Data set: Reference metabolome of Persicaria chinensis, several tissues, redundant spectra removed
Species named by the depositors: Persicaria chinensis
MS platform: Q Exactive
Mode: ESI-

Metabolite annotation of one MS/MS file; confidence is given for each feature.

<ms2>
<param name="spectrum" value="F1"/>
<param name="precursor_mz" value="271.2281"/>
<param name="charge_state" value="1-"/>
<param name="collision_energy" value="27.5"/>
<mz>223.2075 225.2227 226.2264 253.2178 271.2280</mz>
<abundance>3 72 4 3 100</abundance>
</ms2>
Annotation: Composition C16H31O3-; not identified further. Likely class: Fatty Acyls.
Peak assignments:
- m/z 271.2280 C16H31O3- precursor
- m/z 225.2227 C15H29O-
- m/z 223.2075 C15H27O-

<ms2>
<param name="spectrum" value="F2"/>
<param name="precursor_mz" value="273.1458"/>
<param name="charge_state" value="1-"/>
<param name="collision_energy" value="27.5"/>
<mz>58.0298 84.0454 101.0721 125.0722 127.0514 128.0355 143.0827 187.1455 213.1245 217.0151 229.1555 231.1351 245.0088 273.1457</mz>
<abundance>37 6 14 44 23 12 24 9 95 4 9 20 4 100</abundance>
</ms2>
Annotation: Composition C12H21N2O5-; not identified further.
Peak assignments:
- m/z 273.1457 C12H21N2O5- precursor
- m/z 231.1351 C10H19N2O4-
- m/z 229.1555 C11H21N2O3-
- m/z 213.1245 C10H17N2O3-
- m/z 187.1455 C9H19N2O2-
- m/z 143.0827 C6H11N2O2-
- m/z 128.0355 C5H6NO3-
- m/z 127.0514 C5H7N2O2-
- m/z 125.0722 C6H9N2O-
- m/z 101.0721 C4H9N2O-
- m/z 84.0454 C4H6NO-
- m/z 58.0298 C2H4NO-

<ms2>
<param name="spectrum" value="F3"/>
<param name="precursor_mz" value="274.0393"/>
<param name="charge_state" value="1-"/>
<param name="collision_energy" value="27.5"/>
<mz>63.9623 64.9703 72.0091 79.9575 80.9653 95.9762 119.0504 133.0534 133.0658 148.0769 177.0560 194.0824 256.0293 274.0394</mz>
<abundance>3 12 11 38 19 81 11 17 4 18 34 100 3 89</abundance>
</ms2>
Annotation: Composition C10H12NO6S-; not identified further.
Peak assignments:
- m/z 274.0394 C10H12NO6S- precursor
- m/z 194.0824 C10H12NO3-
- m/z 177.0560 C10H9O3-
- m/z 148.0769 C9H10NO-
- m/z 133.0534 C8H7NO-•
- m/z 119.0504 C8H7O-
- m/z 80.9653 HO3S-
- m/z 72.0091 C2H2NO2-
- m/z 64.9703 HO2S-

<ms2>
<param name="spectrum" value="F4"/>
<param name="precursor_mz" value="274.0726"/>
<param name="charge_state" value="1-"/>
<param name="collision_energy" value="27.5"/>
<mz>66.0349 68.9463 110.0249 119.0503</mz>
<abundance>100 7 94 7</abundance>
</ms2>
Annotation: Best ion formula, uncertain: C14H12NO5-.
Peak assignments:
- m/z 119.0503 C8H7O-
- m/z 110.0249 C5H4NO2-
- m/z 66.0349 C4H4N-

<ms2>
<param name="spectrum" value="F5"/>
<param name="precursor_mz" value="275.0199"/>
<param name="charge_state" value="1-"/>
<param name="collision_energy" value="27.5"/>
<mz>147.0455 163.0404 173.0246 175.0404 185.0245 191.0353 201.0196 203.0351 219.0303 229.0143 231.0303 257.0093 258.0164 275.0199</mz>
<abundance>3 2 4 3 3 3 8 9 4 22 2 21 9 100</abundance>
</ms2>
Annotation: Composition C13H7O7-; not identified further.
Peak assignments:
- m/z 275.0199 C13H7O7- precursor
- m/z 231.0303 C12H7O5-
- m/z 219.0303 C11H7O5-
- m/z 203.0351 C11H7O4-
- m/z 191.0353 C10H7O4-
- m/z 175.0404 C10H7O3-

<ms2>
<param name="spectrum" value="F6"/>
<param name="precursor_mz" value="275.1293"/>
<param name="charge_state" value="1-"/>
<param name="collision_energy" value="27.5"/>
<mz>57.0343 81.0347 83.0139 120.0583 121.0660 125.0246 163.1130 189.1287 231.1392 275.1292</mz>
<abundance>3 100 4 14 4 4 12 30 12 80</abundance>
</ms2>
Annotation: Ion C16H19O4-, likely [M-H]- of C16H20O4; structure open.
Peak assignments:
- m/z 275.1292 C16H19O4- precursor
- m/z 231.1392 C15H19O2-
- m/z 189.1287 C13H17O-
- m/z 163.1130 C11H15O-
- m/z 125.0246 C6H5O3-
- m/z 120.0583 C8H8O-•
- m/z 81.0347 C5H5O-
Possible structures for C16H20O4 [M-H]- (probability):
- CC(C)=CCCC(C)=CC(=O)Cc1cc(O)cc(=O)o1 (in silico) (0.05)
- CC(C)=CCCC(C)=CC(=O)Oc1cc(C)oc(=O)c1 (0.04)
- CC(C)=CCCC(C)=CC(=O)Oc1cc(O)cc(O)c1 (in silico) (0.03)
- not listed (0.88)

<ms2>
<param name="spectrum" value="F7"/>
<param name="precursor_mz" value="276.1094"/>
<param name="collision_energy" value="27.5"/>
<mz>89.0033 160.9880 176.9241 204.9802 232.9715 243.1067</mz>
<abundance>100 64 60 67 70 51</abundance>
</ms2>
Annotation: No annotation.

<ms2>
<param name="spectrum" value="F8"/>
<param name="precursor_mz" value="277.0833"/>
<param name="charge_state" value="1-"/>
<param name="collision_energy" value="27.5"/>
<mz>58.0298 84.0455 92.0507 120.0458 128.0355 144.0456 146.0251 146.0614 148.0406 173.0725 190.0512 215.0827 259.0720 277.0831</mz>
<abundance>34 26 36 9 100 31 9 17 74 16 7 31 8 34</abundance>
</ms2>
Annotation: Composition C13H13N2O5-; not identified further.
Peak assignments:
- m/z 277.0831 C13H13N2O5- precursor
- m/z 259.0720 C13H11N2O4-
- m/z 215.0827 C12H11N2O2-
- m/z 190.0512 C10H8NO3-
- m/z 173.0725 C10H9N2O-
- m/z 148.0406 C8H6NO2-
- m/z 146.0614 C9H8NO-
- m/z 144.0456 C9H6NO-
- m/z 128.0355 C5H6NO3-
- m/z 120.0458 C7H6NO-
- m/z 92.0507 C6H6N-
- m/z 84.0455 C4H6NO-
- m/z 58.0298 C2H4NO-

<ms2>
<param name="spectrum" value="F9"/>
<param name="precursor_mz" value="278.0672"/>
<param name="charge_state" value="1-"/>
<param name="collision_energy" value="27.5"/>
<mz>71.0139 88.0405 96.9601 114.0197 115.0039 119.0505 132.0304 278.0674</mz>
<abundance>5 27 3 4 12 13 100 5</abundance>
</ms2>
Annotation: Ion C13H12NO6-, likely [M-H]- of C13H13NO6; structure open.
Peak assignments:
- m/z 278.0674 C13H12NO6- precursor
- m/z 132.0304 C4H6NO4-
- m/z 119.0505 C8H7O-
- m/z 115.0039 C4H3O4-
- m/z 114.0197 C4H4NO3-
- m/z 88.0405 C3H6NO2-
- m/z 71.0139 C3H3O2-
Possible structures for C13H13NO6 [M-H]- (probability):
- N-Coumaroyl-aspartic acid, O=C(O)CC(NC(=O)C=Cc1ccc(O)cc1)C(=O)O (0.48)
- not listed (0.52)

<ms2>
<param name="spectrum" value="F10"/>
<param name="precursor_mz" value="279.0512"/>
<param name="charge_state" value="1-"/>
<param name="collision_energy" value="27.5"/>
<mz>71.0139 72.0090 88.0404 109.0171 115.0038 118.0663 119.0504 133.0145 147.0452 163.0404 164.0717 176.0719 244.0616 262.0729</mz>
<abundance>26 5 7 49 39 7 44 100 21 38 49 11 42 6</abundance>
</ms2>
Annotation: Composition C13H11O7-; not identified further.
Peak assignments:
- m/z 163.0404 C9H7O3-
- m/z 147.0452 C9H7O2-
- m/z 133.0145 C4H5O5-
- m/z 119.0504 C8H7O-
- m/z 115.0038 C4H3O4-
- m/z 71.0139 C3H3O2-

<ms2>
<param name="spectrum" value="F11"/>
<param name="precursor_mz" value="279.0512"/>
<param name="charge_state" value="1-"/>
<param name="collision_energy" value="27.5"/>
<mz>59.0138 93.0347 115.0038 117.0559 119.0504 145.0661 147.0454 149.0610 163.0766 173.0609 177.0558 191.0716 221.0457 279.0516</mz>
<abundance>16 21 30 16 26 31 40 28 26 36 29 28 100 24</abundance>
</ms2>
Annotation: Composition C13H11O7-; not identified further.
Peak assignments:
- m/z 279.0516 C13H11O7- precursor
- m/z 221.0457 C11H9O5-
- m/z 191.0716 C11H11O3-
- m/z 177.0558 C10H9O3-
- m/z 173.0609 C11H9O2-
- m/z 163.0766 C10H11O2-
- m/z 149.0610 C9H9O2-
- m/z 147.0454 C9H7O2-
- m/z 145.0661 C10H9O-
- m/z 119.0504 C8H7O-
- m/z 115.0038 C4H3O4-
- m/z 93.0347 C6H5O-
- m/z 59.0138 C2H3O2-

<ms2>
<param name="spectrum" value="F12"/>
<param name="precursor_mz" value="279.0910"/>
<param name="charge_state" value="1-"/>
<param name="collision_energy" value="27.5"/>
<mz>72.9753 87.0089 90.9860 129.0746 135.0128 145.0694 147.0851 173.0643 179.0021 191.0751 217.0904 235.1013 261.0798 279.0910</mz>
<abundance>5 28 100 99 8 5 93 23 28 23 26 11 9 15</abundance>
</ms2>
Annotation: Ion C11H19O6S-, likely [M-H]- of C11H20O6S; structure open.
Peak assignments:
- m/z 279.0910 C11H19O6S- precursor
- m/z 261.0798 C11H17O5S-
- m/z 235.1013 C10H19O4S-
- m/z 217.0904 C10H17O3S-
- m/z 191.0751 C8H15O3S-
- m/z 179.0021 C5H7O5S-
- m/z 173.0643 C8H13O2S-
- m/z 147.0851 C7H15OS-
- m/z 145.0694 C7H13OS-
- m/z 135.0128 C4H7O3S-
- m/z 129.0746 C7H13S-
- m/z 90.9860 C2H3O2S-
- m/z 87.0089 C3H3O3-
- m/z 72.9753 C2HOS-
Possible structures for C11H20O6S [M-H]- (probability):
- CCCCCC(O)C(SCC(O)C(=O)O)C(=O)O (in silico) (0.12)
- not listed (0.88)

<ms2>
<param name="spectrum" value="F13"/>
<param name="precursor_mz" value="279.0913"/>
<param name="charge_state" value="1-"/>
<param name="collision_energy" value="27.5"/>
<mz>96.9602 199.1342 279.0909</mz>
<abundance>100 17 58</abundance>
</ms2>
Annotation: Ion C11H19O6S-, likely [M-H]- of C11H20O6S; structure open.
Peak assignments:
- m/z 279.0909 C11H19O6S- precursor
- m/z 199.1342 C11H19O3-
- m/z 96.9602 HO4S-

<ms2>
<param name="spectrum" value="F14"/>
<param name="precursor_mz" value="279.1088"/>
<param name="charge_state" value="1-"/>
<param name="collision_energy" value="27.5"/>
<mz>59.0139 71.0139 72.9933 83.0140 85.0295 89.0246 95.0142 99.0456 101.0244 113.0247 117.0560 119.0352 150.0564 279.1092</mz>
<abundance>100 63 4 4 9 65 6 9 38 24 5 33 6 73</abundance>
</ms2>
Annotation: Ion C11H19O8-, likely [M-H]- of C11H20O8; structure open.
Peak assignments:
- m/z 279.1092 C11H19O8- precursor
- m/z 119.0352 C4H7O4-
- m/z 117.0560 C5H9O3-
- m/z 113.0247 C5H5O3-
- m/z 101.0244 C4H5O3-
- m/z 99.0456 C5H7O2-
- m/z 95.0142 C5H3O2-
- m/z 89.0246 C3H5O3-
- m/z 85.0295 C4H5O2-
- m/z 72.9933 C2HO3-
- m/z 71.0139 C3H3O2-
- m/z 59.0139 C2H3O2-

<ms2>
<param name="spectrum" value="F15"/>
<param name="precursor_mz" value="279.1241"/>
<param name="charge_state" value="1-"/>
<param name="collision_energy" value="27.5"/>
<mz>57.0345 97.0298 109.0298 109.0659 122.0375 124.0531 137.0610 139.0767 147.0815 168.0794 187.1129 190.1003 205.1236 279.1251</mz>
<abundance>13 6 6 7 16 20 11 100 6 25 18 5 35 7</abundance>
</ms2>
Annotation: Ion C15H19O5-, likely [M-H]- of C15H20O5; structure open.
Peak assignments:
- m/z 279.1251 C15H19O5- precursor
- m/z 205.1236 C13H17O2-
- m/z 187.1129 C13H15O-
- m/z 168.0794 C9H12O3-•
- m/z 147.0815 C10H11O-
- m/z 139.0767 C8H11O2-
- m/z 137.0610 C8H9O2-
- m/z 124.0531 C7H8O2-•
- m/z 122.0375 C7H6O2-•
- m/z 109.0659 C7H9O-
- m/z 109.0298 C6H5O2-
- m/z 97.0298 C5H5O2-
- m/z 57.0345 C3H5O-
Possible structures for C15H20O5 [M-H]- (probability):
- Phaseic acid, CC(C=CC1(O)C2(C)COC1(C)CC(=O)C2)=CC(=O)O (0.27)
- CC(C=CC12OCC1(O)CC(=O)CC2(C)C)=CC(=O)O (0.04)
- not listed (0.69)

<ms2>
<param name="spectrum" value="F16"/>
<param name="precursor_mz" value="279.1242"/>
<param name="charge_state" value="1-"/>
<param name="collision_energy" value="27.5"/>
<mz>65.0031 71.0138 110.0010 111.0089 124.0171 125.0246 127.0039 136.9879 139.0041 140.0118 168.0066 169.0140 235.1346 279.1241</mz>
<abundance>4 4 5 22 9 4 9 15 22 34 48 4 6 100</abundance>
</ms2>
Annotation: Ion C15H19O5-, likely [M-H]- of C15H20O5; structure open. Likely class: Benzene and substituted derivatives.
Peak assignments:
- m/z 279.1241 C15H19O5- precursor
- m/z 235.1346 C14H19O3-
- m/z 169.0140 C7H5O5-
- m/z 168.0066 C7H4O5-•
- m/z 140.0118 C6H4O4-•
- m/z 127.0039 C5H3O4-
- m/z 125.0246 C6H5O3-
- m/z 124.0171 C6H4O3-•
- m/z 111.0089 C5H3O3-
- m/z 71.0138 C3H3O2-
- m/z 65.0031 C4HO-
Possible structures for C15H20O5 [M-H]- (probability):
- oct-2-enyl 3,4,5-trihydroxybenzoate, CCCCCC=CCOC(=O)c1cc(O)c(O)c(O)c1 (0.44)
- oct-3-en-2-yl 3,4,5-trihydroxybenzoate, CCCCC=CC(C)OC(=O)c1cc(O)c(O)c(O)c1 (0.05)
- not listed (0.51)

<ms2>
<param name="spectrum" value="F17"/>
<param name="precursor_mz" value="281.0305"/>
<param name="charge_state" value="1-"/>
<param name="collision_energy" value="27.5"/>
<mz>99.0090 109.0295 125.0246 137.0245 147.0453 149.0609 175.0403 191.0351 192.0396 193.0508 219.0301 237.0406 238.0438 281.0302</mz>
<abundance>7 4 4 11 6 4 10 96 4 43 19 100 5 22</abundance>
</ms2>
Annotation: Ion C12H9O8-, likely [M-H]- of C12H10O8; structure open.
Peak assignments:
- m/z 281.0302 C12H9O8- precursor
- m/z 237.0406 C11H9O6-
- m/z 219.0301 C11H7O5-
- m/z 193.0508 C10H9O4-
- m/z 191.0351 C10H7O4-
- m/z 175.0403 C10H7O3-
- m/z 147.0453 C9H7O2-
- m/z 137.0245 C7H5O3-
- m/z 99.0090 C4H3O3-
Possible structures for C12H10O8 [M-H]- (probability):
- O=C(O)CC1C(=O)c2cc(O)c(O)c(O)c2C1C(=O)O (0.07)
- O=C(O)C=Cc1c(O)c(O)c(C=CC(=O)O)c(O)c1O (0.03)
- not listed (0.90)

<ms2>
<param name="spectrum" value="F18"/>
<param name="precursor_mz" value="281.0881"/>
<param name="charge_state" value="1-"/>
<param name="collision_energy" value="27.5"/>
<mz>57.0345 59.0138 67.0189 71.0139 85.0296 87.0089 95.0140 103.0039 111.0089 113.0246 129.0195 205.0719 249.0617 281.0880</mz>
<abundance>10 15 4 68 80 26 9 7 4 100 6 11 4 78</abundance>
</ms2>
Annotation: Ion C10H17O9-, likely [M-H]- of C10H18O9; structure open.
Peak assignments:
- m/z 281.0880 C10H17O9- precursor
- m/z 205.0719 C8H13O6-
- m/z 129.0195 C5H5O4-
- m/z 113.0246 C5H5O3-
- m/z 111.0089 C5H3O3-
- m/z 103.0039 C3H3O4-
- m/z 95.0140 C5H3O2-
- m/z 87.0089 C3H3O3-
- m/z 85.0296 C4H5O2-
- m/z 71.0139 C3H3O2-
- m/z 59.0138 C2H3O2-
- m/z 57.0345 C3H5O-

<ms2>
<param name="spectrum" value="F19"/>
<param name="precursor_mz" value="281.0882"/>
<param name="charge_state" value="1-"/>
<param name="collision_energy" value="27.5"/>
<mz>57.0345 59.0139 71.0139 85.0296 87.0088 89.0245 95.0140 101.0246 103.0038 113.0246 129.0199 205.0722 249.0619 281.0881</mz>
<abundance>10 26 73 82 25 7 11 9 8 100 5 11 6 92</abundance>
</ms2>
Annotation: Ion C10H17O9-, likely [M-H]- of C10H18O9; structure open.
Peak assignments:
- m/z 281.0881 C10H17O9- precursor
- m/z 249.0619 C9H13O8-
- m/z 205.0722 C8H13O6-
- m/z 129.0199 C5H5O4-
- m/z 113.0246 C5H5O3-
- m/z 103.0038 C3H3O4-
- m/z 101.0246 C4H5O3-
- m/z 95.0140 C5H3O2-
- m/z 89.0245 C3H5O3-
- m/z 87.0088 C3H3O3-
- m/z 85.0296 C4H5O2-
- m/z 71.0139 C3H3O2-
- m/z 59.0139 C2H3O2-
- m/z 57.0345 C3H5O-

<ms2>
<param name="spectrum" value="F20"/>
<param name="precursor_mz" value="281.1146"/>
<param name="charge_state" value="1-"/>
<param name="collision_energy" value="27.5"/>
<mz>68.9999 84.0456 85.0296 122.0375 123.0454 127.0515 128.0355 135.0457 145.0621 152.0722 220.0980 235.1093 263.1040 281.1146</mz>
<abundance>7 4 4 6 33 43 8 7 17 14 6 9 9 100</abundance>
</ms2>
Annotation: Composition C13H17N2O5-; not identified further. Likely class: Carboxylic acids and derivatives.
Peak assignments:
- m/z 281.1146 C13H17N2O5- precursor
- m/z 263.1040 C13H15N2O4-
- m/z 235.1093 C12H15N2O3-
- m/z 220.0980 C12H14NO3-
- m/z 152.0722 C8H10NO2-
- m/z 145.0621 C5H9N2O3-
- m/z 135.0457 C8H7O2-
- m/z 128.0355 C5H6NO3-
- m/z 127.0515 C5H7N2O2-
- m/z 123.0454 C7H7O2-
- m/z 122.0375 C7H6O2-•
- m/z 85.0296 C4H5O2-
- m/z 84.0456 C4H6NO-

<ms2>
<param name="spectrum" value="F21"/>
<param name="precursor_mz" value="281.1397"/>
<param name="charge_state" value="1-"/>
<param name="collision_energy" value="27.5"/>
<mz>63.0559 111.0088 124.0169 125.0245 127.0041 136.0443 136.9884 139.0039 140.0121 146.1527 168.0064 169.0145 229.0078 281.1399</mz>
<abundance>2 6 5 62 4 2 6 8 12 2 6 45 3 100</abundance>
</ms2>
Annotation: Putatively Octyl gallate (C15H22O5, [M-H]-): CCCCCCCCOC(=O)c1cc(O)c(O)c(O)c1.
Peak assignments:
- m/z 281.1399 C15H21O5- precursor
- m/z 169.0145 C7H5O5- gallate
- m/z 168.0064 C7H4O5-•
- m/z 140.0121 C6H4O4-•
- m/z 127.0041 C5H3O4-
- m/z 125.0245 C6H5O3-
- m/z 111.0088 C5H3O3-

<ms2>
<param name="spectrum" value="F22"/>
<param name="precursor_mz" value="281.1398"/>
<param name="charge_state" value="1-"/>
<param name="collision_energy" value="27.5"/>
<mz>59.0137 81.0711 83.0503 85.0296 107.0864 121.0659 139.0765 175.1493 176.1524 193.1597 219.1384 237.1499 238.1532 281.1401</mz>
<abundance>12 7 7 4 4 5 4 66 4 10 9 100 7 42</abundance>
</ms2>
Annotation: Ion C15H21O5-, likely [M-H]- of C15H22O5; structure open.
Peak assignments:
- m/z 281.1401 C15H21O5- precursor
- m/z 237.1499 C14H21O3-
- m/z 219.1384 C14H19O2-
- m/z 193.1597 C13H21O-
- m/z 175.1493 C13H19-
- m/z 139.0765 C8H11O2-
- m/z 121.0659 C8H9O-
- m/z 85.0296 C4H5O2-
- m/z 83.0503 C5H7O-
- m/z 81.0711 C6H9-
- m/z 59.0137 C2H3O2-

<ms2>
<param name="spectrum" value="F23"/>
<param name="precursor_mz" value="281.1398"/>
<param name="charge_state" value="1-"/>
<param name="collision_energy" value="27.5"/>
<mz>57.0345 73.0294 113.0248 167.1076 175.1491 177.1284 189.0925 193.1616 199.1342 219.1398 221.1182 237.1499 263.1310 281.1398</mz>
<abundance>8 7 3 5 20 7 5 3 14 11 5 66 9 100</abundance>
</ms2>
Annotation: Ion C15H21O5-, likely [M-H]- of C15H22O5; structure open.
Peak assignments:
- m/z 281.1398 C15H21O5- precursor
- m/z 237.1499 C14H21O3-
- m/z 221.1182 C13H17O3-
- m/z 219.1398 C14H19O2-
- m/z 199.1342 C11H19O3-
- m/z 189.0925 C12H13O2-
- m/z 177.1284 C12H17O-
- m/z 175.1491 C13H19-
- m/z 167.1076 C10H15O2-
- m/z 113.0248 C5H5O3-
- m/z 73.0294 C3H5O2-
- m/z 57.0345 C3H5O-
Possible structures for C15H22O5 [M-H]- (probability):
- artemisinin, CC1CCC2C(C)C(=O)OC3OC4(C)CCC1C32OO4 (0.46)
- CC1C(=O)OC2C1CCC(C)C1(CCC(=O)O1)C2(C)O (0.11)
- C=C1C(=O)OC2C1CCC(C)C(CCC(=O)O)C2(C)O (0.08)
- CC1CCC2C(C)C(=O)OC3OC4(C)OC32C1CC4O (0.07)
- not listed (0.28)

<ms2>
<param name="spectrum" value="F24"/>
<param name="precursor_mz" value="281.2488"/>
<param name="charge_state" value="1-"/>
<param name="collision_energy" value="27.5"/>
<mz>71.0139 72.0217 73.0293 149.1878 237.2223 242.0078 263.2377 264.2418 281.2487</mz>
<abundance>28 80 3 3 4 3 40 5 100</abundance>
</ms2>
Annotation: Ion C18H33O2-, likely [M-H]- of C18H34O2; structure open. Likely class: Fatty Acyls.
Peak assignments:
- m/z 281.2487 C18H33O2- precursor
- m/z 263.2377 C18H31O-
- m/z 237.2223 C16H29O-
- m/z 73.0293 C3H5O2-
- m/z 71.0139 C3H3O2-

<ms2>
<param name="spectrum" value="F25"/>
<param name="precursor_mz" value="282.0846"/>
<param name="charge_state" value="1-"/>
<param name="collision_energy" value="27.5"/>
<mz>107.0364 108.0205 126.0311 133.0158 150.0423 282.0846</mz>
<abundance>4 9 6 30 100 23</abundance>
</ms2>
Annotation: C10H13N5O5, seen as [M-H]-. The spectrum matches Guanosine, c1(N)nc(=O)c2ncn(C3OC(CO)C(O)C3O)c2[nH]1 (MSI level 2).
Peak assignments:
- m/z 282.0846 C10H12N5O5- precursor
- m/z 150.0423 C5H4N5O-
- m/z 126.0311 C4H4N3O2-
- m/z 108.0205 C4H2N3O-
- m/z 107.0364 C4H3N4-

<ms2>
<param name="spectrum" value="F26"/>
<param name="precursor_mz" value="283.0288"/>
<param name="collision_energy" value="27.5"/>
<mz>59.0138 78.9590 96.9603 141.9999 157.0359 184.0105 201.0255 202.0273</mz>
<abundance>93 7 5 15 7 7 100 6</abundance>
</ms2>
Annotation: No annotation.

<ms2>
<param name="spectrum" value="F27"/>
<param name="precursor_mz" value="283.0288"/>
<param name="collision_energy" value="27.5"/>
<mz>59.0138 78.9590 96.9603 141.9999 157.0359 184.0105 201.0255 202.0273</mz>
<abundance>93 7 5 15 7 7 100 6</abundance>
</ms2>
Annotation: Unknown.

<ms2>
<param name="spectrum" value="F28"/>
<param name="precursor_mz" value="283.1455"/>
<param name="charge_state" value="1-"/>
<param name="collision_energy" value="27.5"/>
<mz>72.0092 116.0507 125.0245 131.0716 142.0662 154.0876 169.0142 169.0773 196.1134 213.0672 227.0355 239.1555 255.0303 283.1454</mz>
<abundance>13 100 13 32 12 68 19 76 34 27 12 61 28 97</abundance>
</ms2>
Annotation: Ion C17H19N2O2-, likely [M-H]- of C17H20N2O2; structure open.
Peak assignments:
- m/z 283.1454 C17H19N2O2- precursor
- m/z 239.1555 C16H19N2-
- m/z 213.0672 C12H9N2O2-
- m/z 196.1134 C14H14N-
- m/z 169.0773 C11H9N2-
- m/z 154.0876 C8H12NO2-
- m/z 142.0662 C10H8N-
- m/z 116.0507 C8H6N-
- m/z 72.0092 C2H2NO2-
Possible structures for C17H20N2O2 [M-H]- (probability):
- O=C(O)C1Cc2c([nH]c3ccccc23)C2(CCCCC2)N1 (0.07)
- CC(C)=CCC1NC(C(=O)O)Cc2c1[nH]c1ccccc21 (in silico) (0.05)
- not listed (0.88)

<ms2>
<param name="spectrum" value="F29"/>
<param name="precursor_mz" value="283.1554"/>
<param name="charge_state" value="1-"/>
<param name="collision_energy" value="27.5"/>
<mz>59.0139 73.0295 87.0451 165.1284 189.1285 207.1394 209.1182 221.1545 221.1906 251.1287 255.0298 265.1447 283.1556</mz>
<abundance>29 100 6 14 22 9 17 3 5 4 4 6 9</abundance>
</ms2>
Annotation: Composition C15H23O5-; not identified further.
Peak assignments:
- m/z 283.1556 C15H23O5- precursor
- m/z 265.1447 C15H21O4-
- m/z 209.1182 C12H17O3-
- m/z 207.1394 C13H19O2-
- m/z 189.1285 C13H17O-
- m/z 165.1284 C11H17O-
- m/z 87.0451 C4H7O2-
- m/z 73.0295 C3H5O2-
- m/z 59.0139 C2H3O2-

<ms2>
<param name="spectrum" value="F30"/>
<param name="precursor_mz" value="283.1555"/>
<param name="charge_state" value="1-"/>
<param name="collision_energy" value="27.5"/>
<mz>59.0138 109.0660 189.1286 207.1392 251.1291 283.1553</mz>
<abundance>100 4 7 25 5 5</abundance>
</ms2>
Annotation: Ion C15H23O5-, likely [M-H]- of C15H24O5; structure open.
Peak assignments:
- m/z 283.1553 C15H23O5- precursor
- m/z 251.1291 C14H19O4-
- m/z 207.1392 C13H19O2-
- m/z 189.1286 C13H17O-
- m/z 109.0660 C7H9O-
- m/z 59.0138 C2H3O2-

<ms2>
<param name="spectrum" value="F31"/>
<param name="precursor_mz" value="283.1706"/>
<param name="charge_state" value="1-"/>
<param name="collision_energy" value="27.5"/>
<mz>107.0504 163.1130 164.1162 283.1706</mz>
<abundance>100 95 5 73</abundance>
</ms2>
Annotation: Ion C19H23O2-, likely [M-H]- of C19H24O2; structure open. Likely class: Benzene and substituted derivatives.
Peak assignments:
- m/z 283.1706 C19H23O2- precursor
- m/z 163.1130 C11H15O-
- m/z 107.0504 C7H7O-
Possible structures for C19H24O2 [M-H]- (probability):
- Cc1ccc(O)c(Cc2cc(C)cc(C(C)(C)C)c2O)c1 (0.47)
- not listed (0.53)

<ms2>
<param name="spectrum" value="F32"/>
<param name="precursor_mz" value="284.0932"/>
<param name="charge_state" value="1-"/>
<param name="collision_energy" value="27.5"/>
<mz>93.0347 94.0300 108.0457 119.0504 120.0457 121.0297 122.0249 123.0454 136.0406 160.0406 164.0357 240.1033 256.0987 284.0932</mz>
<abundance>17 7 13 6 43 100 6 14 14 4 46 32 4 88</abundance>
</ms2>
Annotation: Ion C16H14NO4-, likely [M-H]- of C16H15NO4; structure open.
Peak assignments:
- m/z 284.0932 C16H14NO4- precursor
- m/z 256.0987 C15H14NO3-
- m/z 240.1033 C15H14NO2-
- m/z 164.0357 C8H6NO3-
- m/z 136.0406 C7H6NO2-
- m/z 123.0454 C7H7O2-
- m/z 122.0249 C6H4NO2-
- m/z 121.0297 C7H5O2-
- m/z 120.0457 C7H6NO-
- m/z 119.0504 C8H7O-
- m/z 108.0457 C6H6NO-
- m/z 94.0300 C5H4NO-
- m/z 93.0347 C6H5O-

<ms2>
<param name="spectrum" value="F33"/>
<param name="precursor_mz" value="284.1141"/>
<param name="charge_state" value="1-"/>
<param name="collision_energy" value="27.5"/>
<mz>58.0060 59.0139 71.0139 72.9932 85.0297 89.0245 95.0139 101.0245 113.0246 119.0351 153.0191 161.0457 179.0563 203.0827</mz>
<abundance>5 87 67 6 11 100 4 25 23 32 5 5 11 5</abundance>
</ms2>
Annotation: Ion C13H18NO6-, likely [M-H]- of C13H19NO6; structure open.
Peak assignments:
- m/z 179.0563 C6H11O6-
- m/z 161.0457 C6H9O5-
- m/z 153.0191 C7H5O4-
- m/z 119.0351 C4H7O4-
- m/z 113.0246 C5H5O3-
- m/z 101.0245 C4H5O3-
- m/z 95.0139 C5H3O2-
- m/z 89.0245 C3H5O3-
- m/z 85.0297 C4H5O2-
- m/z 72.9932 C2HO3-
- m/z 71.0139 C3H3O2-
- m/z 59.0139 C2H3O2-
Possible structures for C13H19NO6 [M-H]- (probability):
- Nc1ccccc1COC1OC(CO)C(O)C(O)C1O (0.11)
- OCC1OC(OCCc2ccncc2)C(O)C(O)C1O (in silico) (0.07)
- not listed (0.82)
